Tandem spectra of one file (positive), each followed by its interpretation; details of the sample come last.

add_spectrum(spectrum_id=1, precursor_mz=283.1755, charge="1+", mass=np.array([81.071, 83.086, 84.960, 85.029, 89.060, 90.064, 95.087, 97.102, 103.040, 103.076, 105.070, 107.086, 109.102, 121.066, 121.102, 122.097, 133.086, 135.119, 164.109, 177.115, 180.014, 182.029, 197.014, 206.120, 215.025, 220.908, 221.105, 224.129, 239.152, 266.144, 283.179]), abundance=np.array([52, 44, 39, 43, 1000, 30, 90, 37, 109, 28, 451, 27, 46, 94, 28, 36, 438, 20, 41, 24, 38, 24, 75, 27, 24, 26, 24, 323, 49, 110, 41]), ann=["C6H9+", "C6H11+", "", "C4H5O2+ (loss of C8H22O5)", "C4H9O2+ (loss of C8H18O5)", "", "", "", "", "", "C8H9+ (loss of C4H18O7)", "", "", "", "", "", "C6H13O3+ (loss of C6H14O4)", "", "", "", "", "", "", "", "", "", "", "", "", "", "C12H27O7+ precursor"])
Assignment: Composition C12H27O7+; not identified further. Class: Organooxygen compounds. Possibly formed in the source. (p = 1.00). RT 99 s.

add_spectrum(spectrum_id=2, precursor_mz=438.1606, charge="1+", mass=np.array([111.044, 139.039, 140.042, 147.044, 153.055, 221.013, 239.023, 257.033]), abundance=np.array([107, 1000, 92, 88, 95, 29, 105, 76]), ann=["C6H7O2+", "C7H7O3+", "", "C9H7O2+", "C8H9O3+", "", "", ""])
Assignment: C17H28NO12+; most likely C17H24O12 as [M+NH4]+. No structure assigned. (p = 0.91). RT 121 s.

add_spectrum(spectrum_id=3, precursor_mz=238.0919, charge="1+", mass=np.array([81.071, 84.961, 87.044, 88.048, 89.060, 103.075, 105.034, 105.055, 117.056, 121.066, 133.086, 148.076, 161.045, 163.078, 171.031, 189.042, 194.084, 207.050, 221.066]), abundance=np.array([32, 39, 1000, 44, 139, 149, 79, 419, 32, 45, 56, 58, 160, 99, 42, 50, 34, 201, 176]), ann=["", "", "C4H7O2+ (loss of C4H9NO5)", "", "C4H9O2+ (loss of C4H7NO5)", "C5H11O2+ (loss of C3H5NO5)", "C7H5O+ (loss of CH11NO6)", "C4H9O3+ (loss of C4H7NO4)", "", "", "C6H13O3+ (loss of C2H3NO4)", "", "C6H9O5+ (loss of C2H7NO2)", "", "", "", "", "C7H11O7+ (loss of CH5N)", "C8H13O7+ (loss of NH3)"])
Assignment: C8H16NO7+; most likely C8H12O7 as [M+NH4]+. No structure assigned. (p = 0.73). RT 93 s.

add_spectrum(spectrum_id=4, precursor_mz=278.1961, charge="1+", mass=np.array([81.034, 81.071, 83.086, 91.055, 93.070, 95.050, 101.061, 105.071, 107.086, 111.082, 119.085, 121.066, 121.101, 129.071, 131.086, 133.101, 147.117, 149.024, 149.096, 150.028, 157.101, 167.107, 175.112, 176.118, 193.123, 194.126, 199.134, 211.104, 211.133, 212.136, 213.927, 225.148]), abundance=np.array([70, 47, 54, 50, 54, 48, 30, 35, 75, 39, 60, 37, 71, 30, 80, 136, 118, 384, 141, 26, 81, 50, 169, 29, 450, 80, 49, 30, 1000, 167, 30, 111]), ann=["C5H5O+ (loss of C8H23NO4)", "C6H9+ (loss of C7H19NO5)", "C6H11+ (loss of C7H17NO5)", "C7H7+ (loss of C6H21NO5)", "C7H9+ (loss of C6H19NO5)", "C6H7O+ (loss of C7H21NO4)", "", "", "C8H11+ (loss of C5H17NO5)", "", "C9H11+ (loss of C4H17NO5)", "", "", "", "C10H11+ (loss of C3H17NO5)", "C10H13+ (loss of C3H15NO5)", "C11H15+ (loss of C2H13NO5)", "", "C10H13O+ (loss of C3H15NO4)", "", "", "C10H15O2+ (loss of C3H13NO3)", "C12H15O+ (loss of CH13NO4)", "", "C12H17O2+ (loss of CH11NO3)", "", "C11H19O3+ (loss of C2H9NO2)", "", "C12H19O3+ (loss of CH9NO2)", "", "", "C13H21O3+ (loss of 2 H2O + NH3)"])
Assignment: Composition C13H28NO5+; not identified further. (p = 1.00). RT 186 s.

add_spectrum(spectrum_id=5, precursor_mz=508.2016, charge="1+", mass=np.array([85.029, 91.039, 97.029, 103.012, 107.049, 108.054, 110.050, 117.042, 124.978, 127.039, 145.050, 149.060, 163.061, 167.072, 168.029, 173.062, 180.089, 187.078, 210.042, 210.779, 215.071, 216.076, 233.085, 330.088, 398.250, 447.352]), abundance=np.array([671, 27, 182, 26, 567, 46, 27, 29, 30, 295, 392, 239, 52, 163, 1000, 47, 37, 46, 48, 28, 204, 29, 224, 151, 31, 34]), ann=["C4H5O2+", "", "C5H5O2+", "", "C7H7O+", "", "", "", "", "C6H7O3+", "C6H9O4+", "C9H9O2+", "", "C12H9N+•", "C7H6NO4+", "", "", "", "", "", "C13H11O3+", "", "C16H11NO+•", "", "", ""])
Assignment: Composition C21H34NO13+; not identified further. Class: Organooxygen compounds. (p = 1.00). RT 75 s.

add_spectrum(spectrum_id=6, precursor_mz=388.0881, charge="1+", mass=np.array([85.029, 135.044, 136.039, 140.034, 145.029, 154.050, 161.060, 163.039, 164.043, 223.064, 225.043, 299.061]), abundance=np.array([23, 38, 136, 288, 56, 1000, 34, 995, 109, 23, 29, 23]), ann=["", "", "", "", "C9H5O2+", "C7H8NO3+", "", "C9H7O3+", "", "", "", ""])
Assignment: Composition C15H18NO11+; not identified further. (p = 0.97). RT 107 s.

add_spectrum(spectrum_id=7, precursor_mz=406.2075, charge="1+", mass=np.array([79.055, 93.070, 105.070, 107.086, 121.065, 121.101, 131.086, 132.089, 145.101, 149.096, 150.100, 153.055, 162.022, 163.112, 165.091, 191.107, 192.110, 209.117, 210.121, 223.063, 259.111]), abundance=np.array([23, 28, 24, 44, 79, 38, 449, 67, 87, 180, 27, 23, 22, 85, 28, 237, 35, 1000, 143, 25, 36]), ann=["", "", "", "C8H11+", "C8H9O+", "", "C10H11+", "", "C11H13+", "C10H13O+", "", "", "", "C11H15O+", "", "C12H15O2+", "", "C12H17O3+ (loss of C6H15NO6)", "", "", ""])
Assignment: C18H32NO9+; most likely C18H28O9 as [M+NH4]+. No structure assigned. Class: Fatty Acyls. (p = 0.98). RT 118 s.
Possible structures for C18H28O9 [M+NH4]+ (probability): CC=CC(CC1C(=O)CCC1CC(=O)O)OC1OC(CO)C(O)C(O)C1O 0.14 | beta-Glucopyranosyl-11-hydroxyjasmonic acid, CC(C=CCC1C(=O)CCC1CC(=O)O)OC1OC(CO)C(O)C(O)C1O 0.14 | O=C(O)CC1CCC(=O)C1CCC=CCOC1OC(CO)C(O)C(O)C1O 0.09 | O=C(O)CC1CCC(=O)C1CC=CCCOC1C(CO)OC(O)C(O)C1O 0.05 | not listed 0.58

add_spectrum(spectrum_id=8, precursor_mz=480.2830, charge="1+", mass=np.array([81.034, 81.070, 85.029, 86.033, 87.008, 89.061, 95.086, 97.028, 99.045, 105.018, 109.029, 109.101, 121.066, 123.117, 127.039, 128.044, 133.102, 137.134, 145.050, 159.030, 163.040, 179.179, 180.185, 195.204, 197.190, 223.067, 229.089, 231.050, 249.063, 251.130, 261.114, 283.157, 299.064, 319.161, 437.220, 447.356]), abundance=np.array([60, 66, 786, 43, 291, 59, 215, 350, 158, 1000, 290, 377, 77, 428, 886, 45, 42, 71, 326, 58, 114, 560, 50, 42, 277, 39, 70, 394, 63, 40, 62, 62, 79, 39, 46, 73]), ann=["C5H5O+", "C6H9+", "C4H5O2+", "", "C3H3O3+", "C4H9O2+", "C7H11+", "C5H5O2+", "", "C3H5O4+", "C6H5O2+", "C8H13+", "", "C9H15+", "C6H7O3+", "", "C10H13+", "", "C6H9O4+", "C6H7O5+", "", "C13H23+", "", "", "C13H25O+", "", "", "C9H11O7+", "", "", "", "", "", "", "", ""])
Assignment: C22H42NO10+; most likely C22H38O10 as [M+NH4]+. No structure assigned. (p = 0.98). RT 178 s.

add_spectrum(spectrum_id=9, precursor_mz=467.1891, charge="1+", mass=np.array([85.029, 89.061, 261.150, 271.154, 305.085, 305.103, 305.135, 306.139, 467.188]), abundance=np.array([23, 38, 44, 57, 32, 49, 1000, 233, 343]), ann=["", "", "C16H21O3+", "C14H23O5+ (loss of C7H9NaO5)", "", "", "C15H22NaO5+ (loss of C6H10O5)", "", "C21H32NaO10+ precursor"])
Assignment: C21H32NaO10+; most likely C21H32O10 as [M+Na]+. No structure assigned. (p = 0.97). RT 181 s.

add_spectrum(spectrum_id=10, precursor_mz=468.1634, charge="1+", mass=np.array([184.073, 306.076, 306.109, 307.113, 468.163]), abundance=np.array([13, 11, 229, 58, 1000]), ann=["C10H11NNaO+", "", "C17H17NNaO3+ (loss of C6H10O5)", "", "C23H27NNaO8+ precursor"])
Assignment: C23H27NNaO8+; most likely C23H27NO8 as [M+Na]+. No structure assigned. Class: Organooxygen compounds. (p = 0.93). RT 141 s.
Possible structures for C23H27NO8 [M+Na]+ (probability): O=C(C=Cc1ccc(OC2OC(CO)C(O)C(O)C2O)cc1)NCCc1ccc(O)cc1 0.13 | O=C(C=Cc1ccc(O)cc1)NCCc1ccc(OC2OC(CO)C(O)C(O)C2O)cc1 0.12 | O=C(c1ccc(-c2ccc(OC3OC(CO)C(O)C(O)C3O)cc2)cc1)N1CCOCC1 0.04 | not listed 0.71

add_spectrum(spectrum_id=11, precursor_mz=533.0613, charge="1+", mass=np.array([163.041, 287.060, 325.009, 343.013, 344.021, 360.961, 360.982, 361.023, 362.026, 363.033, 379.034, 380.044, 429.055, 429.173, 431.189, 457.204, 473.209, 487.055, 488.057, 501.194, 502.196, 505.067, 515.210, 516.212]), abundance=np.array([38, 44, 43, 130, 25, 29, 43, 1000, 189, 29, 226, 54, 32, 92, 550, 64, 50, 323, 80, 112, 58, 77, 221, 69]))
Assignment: Not annotated. RT 167 s.

add_spectrum(spectrum_id=12, precursor_mz=700.2823, charge="1+", mass=np.array([85.028, 137.060, 138.063, 143.051, 157.067, 160.052, 175.075, 176.079, 187.075, 188.079, 189.092, 205.086, 206.092, 217.086, 235.097, 236.101, 263.110, 271.096, 291.101, 311.127, 323.128, 341.139, 342.148, 447.356]), abundance=np.array([41, 461, 47, 56, 21, 38, 1000, 133, 266, 43, 70, 197, 25, 47, 272, 44, 21, 31, 72, 28, 76, 92, 23, 24]), ann=["C4H5O2+", "C8H9O2+", "", "", "", "", "C11H11O2+", "", "C12H11O2+", "", "C12H13O2+", "C12H13O3+", "", "C13H13O3+", "C13H15O4+", "", "", "C16H15O4+", "C19H15O3+", "C19H19O4+", "C20H19O4+", "C20H21O5+", "C23H20NO2+", ""])
Assignment: Pinoresinol diglucoside, C32H42O16, [M+NH4]+, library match (level 2). SMILES COc1cc(C2OCC3C(c4ccc(OC5OC(CO)C(O)C(O)C5O)c(OC)c4)OCC23)ccc1OC1OC(CO)C(O)C(O)C1O Isomers are not excluded. Compound class: Lignans, neolignans and related compounds / Lignan glycosides. RT 133 s.

add_spectrum(spectrum_id=13, precursor_mz=645.2734, charge="1+", mass=np.array([89.061, 90.893, 140.070, 145.063, 240.194, 257.129, 287.059, 329.068, 331.088, 347.102, 389.414, 397.079, 483.219, 484.232, 579.786, 590.301, 645.273]), abundance=np.array([23, 18, 27, 27, 20, 21, 105, 65, 27, 25, 23, 26, 182, 35, 25, 23, 1000]), ann=["C4H9O2+", "", "", "C8H10NaO+", "", "", "", "C8H18NaO12+", "C10H19O12+", "", "", "", "C22H36NaO10+ (loss of C6H10O5)", "C24H36O10+•", "", "", "C28H46NaO15+ precursor"])
Assignment: C28H46NaO15+; most likely C28H46O15 as [M+Na]+. No structure assigned. This ion alone may not settle the call. (p = 0.91). RT 195 s.

add_spectrum(spectrum_id=14, precursor_mz=449.1076, charge="1+", mass=np.array([85.029, 89.061, 97.066, 105.071, 121.065, 121.102, 125.061, 127.041, 143.072, 145.103, 163.112, 173.098, 187.115, 191.109, 205.126, 215.110, 217.126, 233.122, 234.124, 235.133, 253.147, 287.026, 287.055, 288.058, 289.073, 299.055, 300.064, 303.049, 329.072, 339.088, 361.043, 367.089, 395.077, 413.087, 431.103, 447.353]), abundance=np.array([105, 22, 36, 23, 80, 22, 38, 23, 49, 46, 99, 52, 68, 39, 59, 65, 78, 47, 21, 110, 53, 56, 1000, 246, 57, 171, 42, 94, 48, 29, 22, 49, 107, 98, 40, 21]), ann=["C4H5O2+", "", "", "", "C8H9O+", "", "", "", "", "", "C11H15O+", "", "", "", "", "", "", "", "", "", "", "", "C15H11O6+ (loss of C6H10O5)", "", "", "C16H11O6+ (loss of C5H10O5)", "", "C15H11O7+ (loss of C6H10O4)", "", "", "", "", "C21H15O8+ (loss of 3 H2O)", "C21H17O9+ (loss of 2 H2O)", "", ""])
Assignment: Composition C21H21O11+; not identified further. Class: Flavonoids. (p = 1.00). RT 171 s.

add_spectrum(spectrum_id=15, precursor_mz=640.3192, charge="1+", mass=np.array([79.055, 81.070, 85.029, 91.039, 91.054, 93.070, 105.070, 107.086, 119.086, 121.065, 147.117, 161.133, 171.117, 172.122, 189.128, 207.138, 281.174, 282.178, 299.184]), abundance=np.array([61, 26, 26, 25, 38, 88, 44, 25, 26, 24, 117, 38, 101, 21, 48, 97, 1000, 190, 36]), ann=["C6H7+", "", "", "", "", "C7H9+", "C8H9+", "", "", "", "C11H15+", "", "C13H15+", "", "C13H17O+", "C13H19O2+", "C16H25O4+", "", ""])
Assignment: C28H50NO15+; most likely C28H46O15 as [M+NH4]+. No structure assigned. (p = 0.97). RT 194 s.

add_spectrum(spectrum_id=16, precursor_mz=524.1983, charge="1+", mass=np.array([85.029, 97.029, 123.044, 124.049, 127.039, 145.050, 165.055, 166.060, 183.065, 447.358]), abundance=np.array([259, 28, 644, 26, 107, 135, 1000, 90, 144, 24]), ann=["C4H5O2+", "", "C7H7O2+", "", "C6H7O3+", "C6H9O4+", "C9H9O3+", "", "C9H11O4+", ""])
Assignment: C21H34NO14+; most likely C21H30O14 as [M+NH4]+. No structure assigned. Class: Organooxygen compounds. (p = 0.99). RT 86 s.
Possible structures for C21H30O14 [M+NH4]+ (probability): Perseitol Heptaacetate, CC(=O)OCC(OC(C)=O)C(OC(C)=O)C(OC(C)=O)C(OC(C)=O)C(COC(C)=O)OC(C)=O 0.14 | not listed 0.86

add_spectrum(spectrum_id=17, precursor_mz=582.3491, charge="1+", mass=np.array([79.055, 81.071, 83.086, 89.060, 91.055, 93.071, 95.086, 105.071, 107.087, 109.101, 119.086, 131.087, 133.087, 133.103, 145.103, 149.135, 155.108, 159.117, 161.135, 173.120, 177.130, 184.075, 229.144, 230.149, 257.192, 269.174, 270.182, 275.200, 276.205, 317.048, 349.238, 350.247, 367.248, 368.256, 419.080, 437.092]), abundance=np.array([63, 192, 57, 57, 108, 158, 118, 54, 139, 214, 71, 60, 80, 172, 147, 134, 94, 226, 65, 192, 145, 100, 1000, 108, 108, 771, 156, 463, 64, 116, 527, 195, 342, 62, 53, 158]), ann=["C6H7+", "C6H9+", "C6H11+", "C4H9O2+", "C7H7+", "C7H9+", "C7H11+", "C8H9+", "C8H11+", "C8H13+", "C9H11+", "", "C6H13O3+", "", "", "", "", "C12H15+", "", "C12H15N+•", "", "C12H10NO+", "C12H21O4+", "", "", "C15H25O4+", "", "C18H27O2+", "", "", "", "", "", "", "", ""])
Assignment: C27H52NO12+; most likely C27H48O12 as [M+NH4]+. No structure assigned. (p = 0.93). RT 188 s.

add_spectrum(spectrum_id=18, precursor_mz=390.1042, charge="1+", mass=np.array([85.029, 125.023, 127.039, 136.039, 145.050, 149.024, 154.050, 155.054, 166.050, 167.055, 177.055, 194.045, 195.048, 199.037, 212.056, 215.053, 223.064, 225.043, 299.061]), abundance=np.array([47, 110, 23, 56, 27, 102, 462, 39, 130, 27, 54, 1000, 63, 25, 279, 27, 35, 45, 25]), ann=["C4H5O2+", "C6H5O3+", "", "C7H6NO2+", "", "C8H5O3+", "C7H8NO3+", "", "C8H8NO3+", "", "C10H9O3+", "C9H8NO4+ (loss of C6H12O7)", "", "", "C9H10NO5+ (loss of C6H10O6)", "", "", "", ""])
Assignment: C15H20NO11+; most likely C15H19NO11 as [M+H]+. No structure assigned. (p = 0.96). RT 113 s.

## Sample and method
Sample origin: Zea mays with Bacillus subtilis
Acquired on: Q-Exactive
Preparation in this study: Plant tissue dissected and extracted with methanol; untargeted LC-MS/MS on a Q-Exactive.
Extract: methanol
Material: corn plant tissue
Treatment: Bacillus subtilis inoculation
Project: Corn-Bacillus Interaction V
MassIVE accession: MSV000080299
